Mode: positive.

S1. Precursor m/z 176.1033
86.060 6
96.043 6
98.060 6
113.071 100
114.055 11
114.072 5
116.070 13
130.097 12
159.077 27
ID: [M+H]+, C6H13N3O3, NC(=O)NCCCC(N)C(=O)O, Citrulline [level 2]. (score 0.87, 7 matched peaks). RT = 0.4 min.
Peak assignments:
159.077 C6H11N2O3+
116.070 C5H10NO2+ (piece *CCCC(N)C(=O)O)
114.055 C5H8NO2+
113.071 C5H9N2O+
86.060 C4H8NO+

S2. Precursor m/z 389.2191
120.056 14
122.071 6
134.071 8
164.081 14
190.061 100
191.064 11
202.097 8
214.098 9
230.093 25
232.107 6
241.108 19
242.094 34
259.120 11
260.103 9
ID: Level 4: C20H28N4O4 | [M+H]+. RT = 3.5 min.
Peak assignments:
260.103 C13H14N3O3+
259.120 C13H15N4O2+
241.108 C13H13N4O+
232.107 C12H14N3O2+
230.093 C12H12N3O2+
214.098 C12H12N3O+
202.097 C11H12N3O+
190.061 C9H8N3O2+
164.081 C8H10N3O+
134.071 C7H8N3+
122.071 C6H8N3+
120.056 C6H6N3+

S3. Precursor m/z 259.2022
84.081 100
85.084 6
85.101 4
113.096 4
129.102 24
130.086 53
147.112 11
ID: Likely formula C13H26N2O3 ([M+H]+, ion C13H27N2O3+). Confidence 0.94. RT = 3.5 min.
Peak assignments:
147.112 C6H15N2O2+
130.086 C6H12NO2+
129.102 C6H13N2O+
84.081 C5H10N+

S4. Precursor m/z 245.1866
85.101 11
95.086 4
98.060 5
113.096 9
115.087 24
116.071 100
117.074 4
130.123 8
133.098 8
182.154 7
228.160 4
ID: Putatively Ornithine-C7:0 (C12H24N2O3, [M+H]+): CCCCCCC(=O)NC(CCCN)C(=O)O. RT = 3.5 min.
Peak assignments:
228.160 C12H22NO3+
182.154 C11H20NO+
133.098 C5H13N2O2+ (piece *NC(CCCN)C(=O)O)
130.123 C7H16NO+ (piece *NC(=O)CCCCCC)
116.071 C5H10NO2+ (piece *C(CCCN)C(=O)O)
115.087 C5H11N2O+
113.096 C7H13O+ (piece *C(=O)CCCCCC)
98.060 C5H8NO+
95.086 C7H11+
85.101 C6H13+ (piece *CCCCCC)

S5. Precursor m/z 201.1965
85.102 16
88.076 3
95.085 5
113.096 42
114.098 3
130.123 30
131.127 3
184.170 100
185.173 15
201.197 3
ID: Likely formula C11H24N2O ([M+H]+, ion C11H25N2O+). Confidence 1.00. RT = 3.5 min.
Peak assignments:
201.197 precursor
184.170 C11H22NO+
130.123 C7H16NO+
113.096 C7H13O+
95.085 C7H11+
85.102 C6H13+

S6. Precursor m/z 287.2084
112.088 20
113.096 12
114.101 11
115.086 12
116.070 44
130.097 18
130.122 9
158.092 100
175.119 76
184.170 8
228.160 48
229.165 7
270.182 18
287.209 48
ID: Likely formula C13H26N4O3 ([M+H]+, ion C13H27N4O3+). Confidence 0.99. RT = 3.6 min.
Peak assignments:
287.209 precursor
270.182 C13H24N3O3+
228.160 C12H22NO3+
184.170 C11H22NO+
175.119 C6H15N4O2+
158.092 C6H12N3O2+
130.122 C7H16NO+
130.097 C5H12N3O+
116.070 C5H10NO2+
115.086 C5H11N2O+
113.096 C7H13O+
112.088 C5H10N3+

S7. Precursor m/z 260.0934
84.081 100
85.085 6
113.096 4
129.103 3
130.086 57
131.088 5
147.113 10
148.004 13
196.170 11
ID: Best ion formula, uncertain: C9H19NNaO4S+. Confidence 0.66. RT = 3.7 min.
Peak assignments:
148.004 C2H7NNaO3S+
130.086 C6H12NO2+
113.096 C7H13O+
84.081 C5H10N+

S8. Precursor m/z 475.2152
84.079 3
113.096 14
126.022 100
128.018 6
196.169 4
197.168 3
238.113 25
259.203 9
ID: Unassigned. RT = 3.7 min

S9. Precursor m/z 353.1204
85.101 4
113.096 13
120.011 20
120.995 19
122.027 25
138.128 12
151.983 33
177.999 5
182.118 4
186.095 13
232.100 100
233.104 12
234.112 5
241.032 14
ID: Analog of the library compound (CCCCCC(C)NC(CSSCC(N)C(=O)O)C(=O)O); mass difference +13.9793, +O -H2. Formula C13H24N2O5S2, [M+H]+. The link is tentative. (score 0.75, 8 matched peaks). RT = 3.8 min.
Peak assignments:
241.032 C6H13N2O4S2+
232.100 C10H18NO3S+
186.095 C9H16NOS+
177.999 C5H8NO2S2+
151.983 C3H6NO2S2+
122.027 C3H8NO2S+
120.011 C3H6NO2S+

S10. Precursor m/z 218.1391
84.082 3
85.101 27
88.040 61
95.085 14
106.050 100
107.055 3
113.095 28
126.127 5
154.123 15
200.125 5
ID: The ion is C10H20NO4+. Likely class: Carboxylic acids and derivatives. Confidence 1.00. RT = 4.0 min.
Peak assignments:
154.123 C9H16NO+
126.127 C8H16N+
113.095 C7H13O+
106.050 C3H8NO3+
95.085 C7H11+
88.040 C3H6NO2+
85.101 C6H13+

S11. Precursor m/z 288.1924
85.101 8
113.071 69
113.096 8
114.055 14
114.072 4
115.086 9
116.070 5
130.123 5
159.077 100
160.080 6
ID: Citrulline-C7:0, C13H25N3O4, [M+H]+, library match (level 2). SMILES CCCCCCC(=O)NC(CCCNC(N)=O)C(=O)O. RT = 4.0 min.
Peak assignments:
159.077 C6H11N2O3+ (piece *C(CCCNC(N)=O)C(=O)O)
130.123 C7H16NO+ (piece *NC(=O)CCCCCC)
116.070 C5H10NO2+
115.086 C5H11N2O+
114.055 C5H8NO2+
113.096 C7H13O+ (piece *C(=O)CCCCCC)
113.071 C5H9N2O+
85.101 C6H13+ (piece *CCCCCC)

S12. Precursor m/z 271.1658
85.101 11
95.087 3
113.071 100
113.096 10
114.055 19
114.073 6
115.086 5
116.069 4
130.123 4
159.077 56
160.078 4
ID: The ion is C13H23N2O4+. Confidence 0.94. RT = 4.0 min.
Peak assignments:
159.077 C6H11N2O3+
130.123 C7H16NO+
115.086 C5H11N2O+
114.055 C5H8NO2+
113.096 C7H13O+
113.071 C5H9N2O+
85.101 C6H13+

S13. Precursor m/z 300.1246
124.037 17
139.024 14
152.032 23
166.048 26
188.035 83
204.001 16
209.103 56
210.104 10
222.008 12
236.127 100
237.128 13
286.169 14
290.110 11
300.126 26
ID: Likely formula C12H23NO4S ([M+Na]+, ion C12H23NNaO4S+). This ion alone may not settle the call. Confidence 0.92. RT = 4.0 min.
Peak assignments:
300.126 precursor
236.127 C11H19NNaO3+
188.035 C5H11NNaO3S+
166.048 C6H9NNaO3+
152.032 C5H7NNaO3+
124.037 C4H7NNaO2+

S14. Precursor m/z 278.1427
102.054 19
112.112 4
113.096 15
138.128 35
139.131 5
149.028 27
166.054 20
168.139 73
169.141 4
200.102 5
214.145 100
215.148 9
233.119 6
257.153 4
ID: Likely formula C12H23NO4S ([M+H]+, ion C12H24NO4S+). Confidence 0.98. RT = 4.1 min.
Peak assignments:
214.145 C11H20NO3+
168.139 C10H18NO+
166.054 C5H12NO3S+
138.128 C9H16N+
113.096 C7H13O+
112.112 C7H14N+

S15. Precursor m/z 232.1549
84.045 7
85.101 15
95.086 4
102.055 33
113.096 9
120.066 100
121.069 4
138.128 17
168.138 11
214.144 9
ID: The ion is C11H22NO4+. Likely class: Carboxylic acids and derivatives. Confidence 1.00. RT = 4.1 min.
Peak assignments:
214.144 C11H20NO3+
168.138 C10H18NO+
138.128 C9H16N+
120.066 C4H10NO3+
113.096 C7H13O+
102.055 C4H8NO2+
95.086 C7H11+
85.101 C6H13+
84.045 C4H6NO+

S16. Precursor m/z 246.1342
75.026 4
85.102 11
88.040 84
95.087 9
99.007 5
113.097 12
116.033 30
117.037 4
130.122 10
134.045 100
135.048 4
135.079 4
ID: Likely formula C11H19NO5 ([M+H]+, ion C11H20NO5+). Confidence 0.99. RT = 4.2 min.
Peak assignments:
134.045 C4H8NO4+
116.033 C4H6NO3+
113.097 C7H13O+
99.007 C4H3O3+
88.040 C3H6NO2+
85.102 C6H13+

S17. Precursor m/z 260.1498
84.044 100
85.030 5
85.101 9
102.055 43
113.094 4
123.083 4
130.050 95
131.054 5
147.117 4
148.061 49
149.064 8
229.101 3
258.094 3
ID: Likely formula C12H21NO5 ([M+H]+, ion C12H22NO5+). Likely class: Carboxylic acids and derivatives. Confidence 0.96. RT = 4.3 min.
Peak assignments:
148.061 C5H10NO4+
130.050 C5H8NO3+
102.055 C4H8NO2+
85.101 C6H13+
84.044 C4H6NO+
Structure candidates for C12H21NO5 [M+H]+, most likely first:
CC(C)CCCC(=O)NC(CCC(=O)O)C(=O)O (in silico) 0.13
Glu-C7:0, CCCCCCC(=O)NC(CCC(=O)O)C(=O)O (in silico) 0.04
CCC(C)CCC(=O)NC(CCC(=O)O)C(=O)O (in silico) 0.03
something else 0.80

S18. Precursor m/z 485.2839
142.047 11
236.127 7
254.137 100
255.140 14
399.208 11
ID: Likely formula C11H21NO4 ([2M+Na]+, ion C22H42N2NaO8+). This ion alone may not settle the call. Confidence 0.92. RT = 4.3 min.
Peak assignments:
254.137 C11H21NNaO4+
142.047 C4H9NNaO3+

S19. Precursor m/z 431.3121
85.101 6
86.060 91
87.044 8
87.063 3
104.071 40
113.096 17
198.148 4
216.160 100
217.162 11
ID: The ion is C22H43N2O6+. Confidence 0.98. RT = 4.6 min.
Peak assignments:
216.160 C11H22NO3+
113.096 C7H13O+
104.071 C4H10NO2+
87.044 C4H7O2+
86.060 C4H8NO+
85.101 C6H13+

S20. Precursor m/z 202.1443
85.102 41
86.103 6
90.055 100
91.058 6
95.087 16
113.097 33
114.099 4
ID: Likely formula C10H19NO3 ([M+H]+, ion C10H20NO3+). Likely class: Carboxylic acids and derivatives. Confidence 1.00. RT = 4.6 min.
Peak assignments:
113.097 C7H13O+
95.087 C7H11+
90.055 C3H8NO2+
85.102 C6H13+
Structure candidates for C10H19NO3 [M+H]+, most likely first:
2-(heptanoylamino)propanoic acid, CCCCCCC(=O)NC(C)C(=O)O (in silico) 0.10
something else 0.90

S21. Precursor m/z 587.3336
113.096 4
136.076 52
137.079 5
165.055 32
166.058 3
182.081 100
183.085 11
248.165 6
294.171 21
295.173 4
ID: The ion is C32H47N2O8+. Likely class: Carboxylic acids and derivatives. Confidence 0.99. RT = 4.9 min.
Peak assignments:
294.171 C16H24NO4+
248.165 C15H22NO2+
182.081 C9H12NO3+
165.055 C9H9O3+
136.076 C8H10NO+
Structure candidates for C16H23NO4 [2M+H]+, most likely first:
Tyr-C7:0, CCCCCCC(=O)NC(Cc1ccc(O)cc1)C(=O)O 0.30
something else 0.70

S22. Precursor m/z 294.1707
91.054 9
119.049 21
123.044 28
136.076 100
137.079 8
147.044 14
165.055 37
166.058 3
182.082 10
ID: The ion is C16H24NO4+. Likely class: Carboxylic acids and derivatives. Confidence 1.00. RT = 5.0 min.
Peak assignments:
182.082 C9H12NO3+
165.055 C9H9O3+
147.044 C9H7O2+
136.076 C8H10NO+
119.049 C8H7O+
91.054 C7H7+

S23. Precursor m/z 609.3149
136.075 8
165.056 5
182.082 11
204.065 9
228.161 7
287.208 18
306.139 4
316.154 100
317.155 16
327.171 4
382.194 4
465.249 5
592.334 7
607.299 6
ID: The ion is C32H46N2NaO8+. This ion alone may not settle the call. Confidence 0.95. RT = 5.0 min.
Peak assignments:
465.249 C25H37O8+
327.171 C19H23N2O3+
316.154 C18H22NO4+
182.082 C9H12NO3+
136.075 C8H10NO+

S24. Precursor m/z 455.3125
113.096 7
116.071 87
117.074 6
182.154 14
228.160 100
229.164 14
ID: The ion is C24H43N2O6+. Likely class: Carboxylic acids and derivatives. Confidence 0.99. RT = 5.1 min.
Peak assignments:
228.160 C12H22NO3+
182.154 C11H20NO+
116.071 C5H10NO2+
113.096 C7H13O+

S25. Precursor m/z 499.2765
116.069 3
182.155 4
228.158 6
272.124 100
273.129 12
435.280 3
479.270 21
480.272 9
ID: Unknown. RT = 5.1 min

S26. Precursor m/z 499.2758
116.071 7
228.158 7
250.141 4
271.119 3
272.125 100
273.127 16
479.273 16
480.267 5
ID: No annotation. RT = 5.1 min

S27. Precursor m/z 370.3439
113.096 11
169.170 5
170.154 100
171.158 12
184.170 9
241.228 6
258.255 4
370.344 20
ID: Likely formula C21H43N3O2 ([M+H]+, ion C21H44N3O2+). Confidence 0.99. RT = 5.1 min.
Peak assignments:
370.344 precursor
241.228 C14H29N2O+
184.170 C11H22NO+
170.154 C10H20NO+
169.170 C10H21N2+
113.096 C7H13O+
Structure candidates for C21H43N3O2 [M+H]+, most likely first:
CCCCCCC(=O)NCCCCNCCCNC(=O)CCCCCC (in silico) 0.14
something else 0.86

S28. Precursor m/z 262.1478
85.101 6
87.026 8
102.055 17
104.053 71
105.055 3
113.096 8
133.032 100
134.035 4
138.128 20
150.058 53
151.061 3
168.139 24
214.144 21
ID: Likely formula C12H23NO3S ([M+H]+, ion C12H24NO3S+). Confidence 1.00. RT = 5.3 min.
Peak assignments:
214.144 C11H20NO3+
168.139 C10H18NO+
150.058 C5H12NO2S+
138.128 C9H16N+
133.032 C5H9O2S+
113.096 C7H13O+
104.053 C4H10NS+
102.055 C4H8NO2+
87.026 C4H7S+
85.101 C6H13+
Structure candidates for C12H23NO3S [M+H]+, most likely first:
Met-C7:0, CCCCCCC(=O)NC(CCSC)C(=O)O 0.30
something else 0.70

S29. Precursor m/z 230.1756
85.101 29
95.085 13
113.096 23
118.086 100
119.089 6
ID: The ion is C12H24NO3+. Confidence 1.00. RT = 5.3 min.
Peak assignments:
118.086 C5H12NO2+
113.096 C7H13O+
95.085 C7H11+
85.101 C6H13+

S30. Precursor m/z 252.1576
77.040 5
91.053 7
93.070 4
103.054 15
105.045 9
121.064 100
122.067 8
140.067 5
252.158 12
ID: Likely formula C12H23NO3 ([M+Na]+, ion C12H23NNaO3+). This ion alone may not settle the call. Confidence 0.91. RT = 5.3 min.
Peak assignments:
252.158 precursor
121.064 C8H9O+
103.054 C8H7+
93.070 C7H9+
77.040 C6H5+

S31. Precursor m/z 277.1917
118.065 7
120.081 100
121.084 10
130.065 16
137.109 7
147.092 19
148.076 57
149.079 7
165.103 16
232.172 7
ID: Likely formula C16H24N2O2 ([M+H]+, ion C16H25N2O2+). Confidence 0.96. RT = 5.5 min.
Peak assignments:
165.103 C9H13N2O+
148.076 C9H10NO+
147.092 C9H11N2+
130.065 C9H8N+
120.081 C8H10N+
118.065 C8H8N+

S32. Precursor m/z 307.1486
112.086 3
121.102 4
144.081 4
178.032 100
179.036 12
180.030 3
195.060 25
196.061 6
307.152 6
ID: No annotation. RT = 5.5 min

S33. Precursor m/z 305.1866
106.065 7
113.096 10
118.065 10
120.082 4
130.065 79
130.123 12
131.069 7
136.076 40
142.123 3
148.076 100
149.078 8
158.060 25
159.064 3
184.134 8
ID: Likely formula C17H24N2O3 ([M+H]+, ion C17H25N2O3+). Confidence 0.80. RT = 5.6 min.
Peak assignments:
184.134 C10H18NO2+
158.060 C10H8NO+
148.076 C9H10NO+
136.076 C8H10NO+
130.123 C7H16NO+
130.065 C9H8N+
120.082 C8H10N+
118.065 C8H8N+
113.096 C7H13O+
106.065 C7H8N+
Structure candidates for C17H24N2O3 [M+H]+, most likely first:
CCCCCCC(=O)NCCC(=O)c1ccccc1NC=O (in silico) 0.14
something else 0.86

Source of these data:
Mass spectrometer: maXis
Method: LC-MS/MS positive mode, maXis Q-ToF
Material: synthetic N-acyl amide mixture from C7:0 fatty acid
Run type: standard
Project: Synthetic mixtures of acyl amides
